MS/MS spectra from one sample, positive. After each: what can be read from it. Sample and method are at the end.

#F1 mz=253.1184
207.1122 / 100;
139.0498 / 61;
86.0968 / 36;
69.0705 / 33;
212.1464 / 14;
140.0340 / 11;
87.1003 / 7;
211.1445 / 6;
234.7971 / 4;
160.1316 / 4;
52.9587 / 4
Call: Likely formula C12H16N2O4 ([M+H]+, ion C12H17N2O4+). Likely class: Carboxylic acids and derivatives. Retention 42.8 min.
Annotated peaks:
69.0705: C5H9+
86.0968: C5H12N+
139.0498: C6H7N2O2+
140.0340: C6H6NO3+
207.1122: C11H15N2O2+ (CH2O2 lost)
Possible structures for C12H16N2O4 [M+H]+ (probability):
CCC(C)C(NC(=O)c1ncccc1O)C(=O)O, p=44%
CCC(C)C(NC(=O)c1ccc[nH]c1=O)C(=O)O, p=4%
other, p=52%

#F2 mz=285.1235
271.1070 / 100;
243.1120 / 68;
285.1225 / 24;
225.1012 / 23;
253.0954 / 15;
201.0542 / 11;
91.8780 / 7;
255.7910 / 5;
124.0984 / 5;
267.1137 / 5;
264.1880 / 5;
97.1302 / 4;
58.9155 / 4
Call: Likely formula C16H16N2O3 ([M+H]+, ion C16H17N2O3+). Retention 42.8 min.
Annotated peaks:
201.0542: C12H9O3+ (C4H8N2 lost)
225.1012: C14H13N2O+ (C2H4O2 lost)
243.1120: C14H15N2O2+ (C2H2O lost)
253.0954: C15H13N2O2+ (CH4O lost)
267.1137: C16H15N2O2+ (H2O lost)
271.1070: C15H15N2O3+ (CH2 lost)
285.1225: C16H17N2O3+ (precursor)

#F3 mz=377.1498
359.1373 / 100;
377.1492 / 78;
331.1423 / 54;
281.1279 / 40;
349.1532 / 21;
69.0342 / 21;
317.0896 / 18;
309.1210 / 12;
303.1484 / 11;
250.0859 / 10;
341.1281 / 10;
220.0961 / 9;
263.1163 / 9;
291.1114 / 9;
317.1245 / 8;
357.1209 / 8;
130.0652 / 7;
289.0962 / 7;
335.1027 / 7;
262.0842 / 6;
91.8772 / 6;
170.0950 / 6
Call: Likely formula C22H20N2O4 ([M+H]+, ion C22H21N2O4+). Retention 42.8 min.
Annotated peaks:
69.0342: C4H5O+
130.0652: C9H8N+
170.0950: C12H12N+
220.0961: C12H14NO3+
250.0859: C16H12NO2+
262.0842: C17H12NO2+
263.1163: C17H15N2O+
281.1279: C17H17N2O2+ (C5H4O2 lost)
289.0962: C18H13N2O2+ (C4H8O2 lost)
291.1114: C18H15N2O2+ (C4H6O2 lost)
303.1484: C20H19N2O+ (C2H2O3 lost)
309.1210: C18H17N2O3+ (C4H4O lost)
317.0896: C19H13N2O3+ (C3H8O lost)
331.1423: C21H19N2O2+ (CH2O2 lost)
335.1027: C19H15N2O4+ (C3H6 lost)
341.1281: C22H17N2O2+ (2 H2O lost)
349.1532: C21H21N2O3+ (CO lost)
359.1373: C22H19N2O3+ (H2O lost)
377.1492: C22H21N2O4+ (precursor)

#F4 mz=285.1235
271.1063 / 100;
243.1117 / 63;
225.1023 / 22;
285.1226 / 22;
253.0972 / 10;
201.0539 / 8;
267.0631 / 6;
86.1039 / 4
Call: Likely formula C16H16N2O3 ([M+H]+, ion C16H17N2O3+). Retention 42.8 min.
Annotated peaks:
201.0539: C12H9O3+ (C4H8N2 lost)
225.1023: C14H13N2O+ (C2H4O2 lost)
243.1117: C14H15N2O2+ (C2H2O lost)
253.0972: C15H13N2O2+ (CH4O lost)
271.1063: C15H15N2O3+ (CH2 lost)
285.1226: C16H17N2O3+ (precursor)

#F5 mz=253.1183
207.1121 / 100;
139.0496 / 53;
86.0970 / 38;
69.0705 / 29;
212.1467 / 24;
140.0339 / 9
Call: Likely formula C12H16N2O4 ([M+H]+, ion C12H17N2O4+). Retention 42.8 min.
Annotated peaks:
69.0705: C5H9+
86.0970: C5H12N+
139.0496: C6H7N2O2+
140.0339: C6H6NO3+
207.1121: C11H15N2O2+ (CH2O2 lost)
Possible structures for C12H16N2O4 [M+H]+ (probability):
CCC(C)C(NC(=O)c1ncccc1O)C(=O)O, p=16%
other, p=84%

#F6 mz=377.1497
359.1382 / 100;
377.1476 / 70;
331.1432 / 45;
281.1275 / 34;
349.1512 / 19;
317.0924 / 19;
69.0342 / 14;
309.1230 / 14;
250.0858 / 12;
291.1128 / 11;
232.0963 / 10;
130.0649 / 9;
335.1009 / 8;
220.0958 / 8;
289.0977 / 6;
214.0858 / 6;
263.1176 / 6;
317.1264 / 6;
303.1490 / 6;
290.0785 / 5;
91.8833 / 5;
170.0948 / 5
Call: Likely formula C22H20N2O4 ([M+H]+, ion C22H21N2O4+). Retention 42.8 min.
Annotated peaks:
69.0342: C4H5O+
130.0649: C9H8N+
214.0858: C13H12NO2+
220.0958: C12H14NO3+
232.0963: C13H14NO3+
250.0858: C16H12NO2+
263.1176: C17H15N2O+
281.1275: C17H17N2O2+ (C5H4O2 lost)
289.0977: C18H13N2O2+ (C4H8O2 lost)
290.0785: C18H12NO3+ (C4H9NO lost)
291.1128: C18H15N2O2+ (C4H6O2 lost)
303.1490: C20H19N2O+ (C2H2O3 lost)
309.1230: C18H17N2O3+ (C4H4O lost)
317.0924: C19H13N2O3+ (C3H8O lost)
317.1264: C20H17N2O2+ (C2H4O2 lost)
331.1432: C21H19N2O2+ (CH2O2 lost)
335.1009: C19H15N2O4+ (C3H6 lost)
359.1382: C22H19N2O3+ (H2O lost)
377.1476: C22H21N2O4+ (precursor)

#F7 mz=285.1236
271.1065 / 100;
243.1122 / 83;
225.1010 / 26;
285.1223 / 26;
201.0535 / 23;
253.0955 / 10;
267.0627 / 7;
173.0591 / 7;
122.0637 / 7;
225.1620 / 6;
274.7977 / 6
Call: Likely formula C16H16N2O3 ([M+H]+, ion C16H17N2O3+). Retention 42.8 min.
Annotated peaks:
173.0591: C11H9O2+
201.0535: C12H9O3+ (C4H8N2 lost)
225.1010: C14H13N2O+ (C2H4O2 lost)
243.1122: C14H15N2O2+ (C2H2O lost)
253.0955: C15H13N2O2+ (CH4O lost)
271.1065: C15H15N2O3+ (CH2 lost)
285.1223: C16H17N2O3+ (precursor)

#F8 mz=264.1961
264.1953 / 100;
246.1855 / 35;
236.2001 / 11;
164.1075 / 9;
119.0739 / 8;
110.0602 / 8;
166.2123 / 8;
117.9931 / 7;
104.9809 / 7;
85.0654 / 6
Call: Likely formula C16H25NO2 ([M+H]+, ion C16H26NO2+). Retention 42.8 min.
Annotated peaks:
85.0654: C5H9O+
110.0602: C6H8NO+
164.1075: C10H14NO+
236.2001: C15H26NO+ (CO lost)
246.1855: C16H24NO+ (H2O lost)
264.1953: C16H26NO2+ (precursor)
Possible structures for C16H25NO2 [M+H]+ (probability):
CC(=CC(=O)CC(C)C)CCCC1=CCN(C)C1=O (in silico), p=14%
3-undec-10-enoyl-3,4-dihydro-1H-pyridin-2-one, C=CCCCCCCCCC(=O)C1CC=CNC1=O, p=4%
other, p=82%

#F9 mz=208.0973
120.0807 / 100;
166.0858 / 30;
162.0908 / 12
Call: [M+H]+, C11H13NO3, CC(=O)NC(Cc1ccccc1)C(=O)O, N-acetylphenylalanine [level 2]. Retention 42.8 min.
Annotated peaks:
120.0807: C8H10N+ phenylalanine immonium
162.0908: C10H12NO+ (CH2O2 lost)
166.0858: C9H12NO2+ (C2H2O lost)

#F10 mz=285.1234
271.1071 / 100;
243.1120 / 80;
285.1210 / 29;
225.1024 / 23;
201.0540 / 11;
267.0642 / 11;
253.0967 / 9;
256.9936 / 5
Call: Likely formula C16H16N2O3 ([M+H]+, ion C16H17N2O3+). Retention 42.8 min.
Annotated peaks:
201.0540: C12H9O3+ (C4H8N2 lost)
225.1024: C14H13N2O+ (C2H4O2 lost)
243.1120: C14H15N2O2+ (C2H2O lost)
253.0967: C15H13N2O2+ (CH4O lost)
271.1071: C15H15N2O3+ (CH2 lost)
285.1210: C16H17N2O3+ (precursor)

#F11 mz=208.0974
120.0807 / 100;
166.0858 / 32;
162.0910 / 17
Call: [M+H]+ of N-acetylphenylalanine (C11H13NO3); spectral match. CC(=O)NC(Cc1ccccc1)C(=O)O. Retention 42.9 min.
Annotated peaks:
120.0807: C8H10N+ phenylalanine immonium
162.0910: C10H12NO+ (CH2O2 lost)
166.0858: C9H12NO2+ (C2H2O lost)

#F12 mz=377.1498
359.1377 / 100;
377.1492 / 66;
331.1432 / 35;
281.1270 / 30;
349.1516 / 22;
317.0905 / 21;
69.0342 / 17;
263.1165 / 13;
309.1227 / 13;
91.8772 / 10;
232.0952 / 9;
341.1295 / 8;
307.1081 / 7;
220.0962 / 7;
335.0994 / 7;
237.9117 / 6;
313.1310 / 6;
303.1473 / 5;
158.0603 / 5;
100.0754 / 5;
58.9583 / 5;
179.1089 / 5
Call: Likely formula C22H20N2O4 ([M+H]+, ion C22H21N2O4+). Retention 42.9 min.
Annotated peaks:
69.0342: C4H5O+
100.0754: C5H10NO+
158.0603: C10H8NO+
220.0962: C12H14NO3+
232.0952: C13H14NO3+
263.1165: C17H15N2O+
281.1270: C17H17N2O2+ (C5H4O2 lost)
303.1473: C20H19N2O+ (C2H2O3 lost)
307.1081: C18H15N2O3+ (C4H6O lost)
309.1227: C18H17N2O3+ (C4H4O lost)
313.1310: C21H17N2O+ (CH2O2 + H2O lost)
317.0905: C19H13N2O3+ (C3H8O lost)
331.1432: C21H19N2O2+ (CH2O2 lost)
341.1295: C22H17N2O2+ (2 H2O lost)
349.1516: C21H21N2O3+ (CO lost)
359.1377: C22H19N2O3+ (H2O lost)
377.1492: C22H21N2O4+ (precursor)

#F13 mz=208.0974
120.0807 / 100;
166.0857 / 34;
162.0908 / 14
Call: Neutral formula C11H13NO3 ([M+H]+); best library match N-acetylphenylalanine, SMILES CC(=O)NC(Cc1ccccc1)C(=O)O. Retention 42.9 min.
Annotated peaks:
120.0807: C8H10N+ phenylalanine immonium
162.0908: C10H12NO+ (CH2O2 lost)
166.0857: C9H12NO2+ (C2H2O lost)

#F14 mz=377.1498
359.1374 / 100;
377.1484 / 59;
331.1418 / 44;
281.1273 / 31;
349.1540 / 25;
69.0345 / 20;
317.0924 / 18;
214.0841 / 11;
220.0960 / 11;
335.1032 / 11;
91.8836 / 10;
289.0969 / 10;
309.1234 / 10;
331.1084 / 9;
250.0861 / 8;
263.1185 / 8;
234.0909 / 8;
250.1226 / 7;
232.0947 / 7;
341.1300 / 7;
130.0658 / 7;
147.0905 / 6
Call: Likely formula C22H20N2O4 ([M+H]+, ion C22H21N2O4+). Retention 42.9 min.
Annotated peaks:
130.0658: C9H8N+
147.0905: C9H11N2+
220.0960: C12H14NO3+
232.0947: C13H14NO3+
234.0909: C16H12NO+
250.0861: C16H12NO2+
250.1226: C17H16NO+
263.1185: C17H15N2O+
281.1273: C17H17N2O2+ (C5H4O2 lost)
289.0969: C18H13N2O2+ (C4H8O2 lost)
309.1234: C18H17N2O3+ (C4H4O lost)
317.0924: C19H13N2O3+ (C3H8O lost)
331.1084: C20H15N2O3+ (C2H6O lost)
331.1418: C21H19N2O2+ (CH2O2 lost)
335.1032: C19H15N2O4+ (C3H6 lost)
349.1540: C21H21N2O3+ (CO lost)
359.1374: C22H19N2O3+ (H2O lost)
377.1484: C22H21N2O4+ (precursor)

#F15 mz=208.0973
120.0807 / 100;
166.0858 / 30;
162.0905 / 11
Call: Neutral formula C11H13NO3 ([M+H]+); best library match N-acetylphenylalanine, SMILES N(C(C)=O)C(Cc1ccccc1)C(=O)O. Retention 42.9 min.
Annotated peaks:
120.0807: C8H10N+ phenylalanine immonium
162.0905: C10H12NO+ (CH2O2 lost)
166.0858: C9H12NO2+ (C2H2O lost)

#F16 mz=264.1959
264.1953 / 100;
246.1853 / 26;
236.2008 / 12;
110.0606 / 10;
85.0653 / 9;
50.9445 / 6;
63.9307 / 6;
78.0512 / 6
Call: The ion is C16H26NO2+. Retention 42.9 min.
Annotated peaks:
85.0653: C5H9O+
110.0606: C6H8NO+
236.2008: C15H26NO+ (CO lost)
246.1853: C16H24NO+ (H2O lost)
264.1953: C16H26NO2+ (precursor)

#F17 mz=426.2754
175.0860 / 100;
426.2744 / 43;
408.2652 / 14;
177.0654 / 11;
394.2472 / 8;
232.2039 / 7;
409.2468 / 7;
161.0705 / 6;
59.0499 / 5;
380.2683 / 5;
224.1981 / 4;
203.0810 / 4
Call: The ion is C25H36N3O3+. Retention 42.9 min.
Annotated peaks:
59.0499: C3H7O+
161.0705: C9H9N2O+
175.0860: C10H11N2O+
177.0654: C9H9N2O2+
203.0810: C11H11N2O2+
232.2039: C16H26N+
380.2683: C24H34N3O+ (CH2O2 lost)
394.2472: C24H32N3O2+ (CH4O lost)
408.2652: C25H34N3O2+ (H2O lost)
409.2468: C25H33N2O3+ (NH3 lost)
426.2744: C25H36N3O3+ (precursor)

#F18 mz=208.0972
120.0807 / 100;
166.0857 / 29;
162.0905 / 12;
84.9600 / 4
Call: Neutral formula C11H13NO3 ([M+H]+); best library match N-acetylphenylalanine, SMILES CC(=O)NC(Cc1ccccc1)C(=O)O. Retention 42.9 min.
Annotated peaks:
120.0807: C8H10N+ phenylalanine immonium
162.0905: C10H12NO+ (CH2O2 lost)
166.0857: C9H12NO2+ (C2H2O lost)

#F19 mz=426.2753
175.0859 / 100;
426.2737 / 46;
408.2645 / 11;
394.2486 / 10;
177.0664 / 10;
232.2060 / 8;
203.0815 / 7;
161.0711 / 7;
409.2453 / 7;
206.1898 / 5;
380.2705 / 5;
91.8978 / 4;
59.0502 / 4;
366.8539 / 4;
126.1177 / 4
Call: The ion is C25H36N3O3+. Retention 43.0 min.
Annotated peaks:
161.0711: C9H9N2O+
175.0859: C10H11N2O+
177.0664: C9H9N2O2+
203.0815: C11H11N2O2+
206.1898: C14H24N+
232.2060: C16H26N+
380.2705: C24H34N3O+ (CH2O2 lost)
394.2486: C24H32N3O2+ (CH4O lost)
408.2645: C25H34N3O2+ (H2O lost)
409.2453: C25H33N2O3+ (NH3 lost)
426.2737: C25H36N3O3+ (precursor)

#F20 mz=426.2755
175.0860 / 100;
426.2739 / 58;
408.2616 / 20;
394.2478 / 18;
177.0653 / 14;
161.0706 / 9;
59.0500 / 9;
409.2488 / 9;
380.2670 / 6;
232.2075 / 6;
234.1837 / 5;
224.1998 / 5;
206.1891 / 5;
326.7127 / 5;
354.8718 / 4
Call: The ion is C25H36N3O3+. Retention 43.0 min.
Annotated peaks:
59.0500: C3H7O+
161.0706: C9H9N2O+
175.0860: C10H11N2O+
177.0653: C9H9N2O2+
206.1891: C14H24N+
224.1998: C14H26NO+
234.1837: C15H24NO+
380.2670: C24H34N3O+ (CH2O2 lost)
394.2478: C24H32N3O2+ (CH4O lost)
408.2616: C25H34N3O2+ (H2O lost)
409.2488: C25H33N2O3+ (NH3 lost)
426.2739: C25H36N3O3+ (precursor)

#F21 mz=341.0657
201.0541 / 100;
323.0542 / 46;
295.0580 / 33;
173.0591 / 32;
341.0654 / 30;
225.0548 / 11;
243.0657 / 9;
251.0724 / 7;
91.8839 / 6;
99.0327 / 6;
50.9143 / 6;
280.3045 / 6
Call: The ion is C18H13O7+. Retention 43.0 min.
Annotated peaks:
173.0591: C11H9O2+
201.0541: C12H9O3+
225.0548: C14H9O3+
243.0657: C14H11O4+ (C4H2O3 lost)
295.0580: C17H11O5+ (CH2O2 lost)
323.0542: C18H11O6+ (H2O lost)
341.0654: C18H13O7+ (precursor)

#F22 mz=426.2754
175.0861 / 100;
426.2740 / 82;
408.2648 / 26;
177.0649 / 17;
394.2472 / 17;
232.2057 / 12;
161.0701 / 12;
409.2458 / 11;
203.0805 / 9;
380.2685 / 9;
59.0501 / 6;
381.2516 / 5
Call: The ion is C25H36N3O3+. Retention 43.0 min.
Annotated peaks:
161.0701: C9H9N2O+
175.0861: C10H11N2O+
177.0649: C9H9N2O2+
203.0805: C11H11N2O2+
232.2057: C16H26N+
380.2685: C24H34N3O+ (CH2O2 lost)
381.2516: C24H33N2O2+ (CH3NO lost)
394.2472: C24H32N3O2+ (CH4O lost)
408.2648: C25H34N3O2+ (H2O lost)
409.2458: C25H33N2O3+ (NH3 lost)
426.2740: C25H36N3O3+ (precursor)

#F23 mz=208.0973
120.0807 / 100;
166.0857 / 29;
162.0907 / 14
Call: C11H13NO3, seen as [M+H]+. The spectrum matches N-acetylphenylalanine, CC(=O)NC(Cc1ccccc1)C(=O)O (MSI level 2). Retention 43.0 min.
Annotated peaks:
120.0807: C8H10N+ phenylalanine immonium
162.0907: C10H12NO+ (CH2O2 lost)
166.0857: C9H12NO2+ (C2H2O lost)

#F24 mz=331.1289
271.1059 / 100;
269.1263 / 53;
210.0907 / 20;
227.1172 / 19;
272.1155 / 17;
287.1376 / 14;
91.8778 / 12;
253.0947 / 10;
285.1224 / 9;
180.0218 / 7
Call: Likely formula C17H18N2O5 ([M+H]+, ion C17H19N2O5+). Retention 43.0 min.
Annotated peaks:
210.0907: C14H12NO+
227.1172: C14H15N2O+
269.1263: C16H17N2O2+ (CH2O3 lost)
271.1059: C15H15N2O3+ (C2H4O2 lost)
272.1155: C15H16N2O3+•
285.1224: C16H17N2O3+ (CH2O2 lost)
287.1376: C16H19N2O3+ (CO2 lost)

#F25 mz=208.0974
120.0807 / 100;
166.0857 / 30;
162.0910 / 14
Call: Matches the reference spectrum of N-acetylphenylalanine. Formula C11H13NO3, ion [M+H]+, structure CC(=O)NC(Cc1ccccc1)C(=O)O. Retention 43.0 min.
Annotated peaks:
120.0807: C8H10N+ phenylalanine immonium
162.0910: C10H12NO+ (CH2O2 lost)
166.0857: C9H12NO2+ (C2H2O lost)

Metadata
Species: Streptomyces coelicolor
MS platform: Diones UltiMate 3000
Preparation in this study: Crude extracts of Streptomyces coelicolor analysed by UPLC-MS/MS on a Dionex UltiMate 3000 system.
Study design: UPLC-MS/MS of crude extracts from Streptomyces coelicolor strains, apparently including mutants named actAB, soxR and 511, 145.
Dataset: Streptomyces data August 2019
Repository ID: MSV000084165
